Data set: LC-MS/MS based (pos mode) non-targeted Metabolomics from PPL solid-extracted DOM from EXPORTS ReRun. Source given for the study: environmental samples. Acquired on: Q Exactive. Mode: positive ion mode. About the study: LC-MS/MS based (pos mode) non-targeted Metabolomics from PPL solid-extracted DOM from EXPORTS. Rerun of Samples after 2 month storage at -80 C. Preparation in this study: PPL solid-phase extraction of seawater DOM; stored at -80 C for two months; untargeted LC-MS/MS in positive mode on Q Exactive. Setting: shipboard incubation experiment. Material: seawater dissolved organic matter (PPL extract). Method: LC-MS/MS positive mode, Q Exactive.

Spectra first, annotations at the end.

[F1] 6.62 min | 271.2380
57.0706 8 <C4H9+>
71.0863 8 <C5H11+>
74.0971 19 <C4H12N+>
85.0654 12 <C5H9O+>
88.1125 18 <C5H14N+>
156.1384 85 <C9H18NO+>
170.1539 81 <C10H20NO+>
184.1333 100 <C10H18NO2+ (C5H13N lost)>
198.1490 95 <C11H20NO2+ (C4H11N lost)>
271.2376 10 <precursor>
[F2] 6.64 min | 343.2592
69.0705 16 <C5H9+>
88.1126 15 <C5H14N+>
96.0812 28 <C6H10N+>
114.0916 49 <C6H12NO+>
129.0911 20 <C7H13O2+>
170.1540 78 <C10H20NO+>
198.1488 100 <C11H20NO2+>
206.1176 16
224.1283 28
256.1543 16 <C13H22NO4+ (C5H13N lost)>
[F3] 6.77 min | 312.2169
57.0705 10 <C4H9+>
74.0970 100 <C4H12N+>
79.0758 3
97.0646 3
133.1015 4 <C10H13+>
154.0735 4
217.8593 28
219.8199 4

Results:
F1 (271.2380): C15H31N2O2+; most likely C15H30N2O2 as [M+H]+. No structure assigned.
Possible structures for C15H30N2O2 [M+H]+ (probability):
- CCCCCNC(=O)CCCCC(=O)NCCCC (in silico) 15%
- other 85%
F2 (343.2592): Composition C18H35N2O4+; not identified further.
F3 (312.2169): Composition C17H30NO4+; not identified further.
Possible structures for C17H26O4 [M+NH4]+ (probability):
- Embelin, CCCCCCCCCCCC1=C(O)C(=O)C=C(O)C1=O 12%
- other 88%
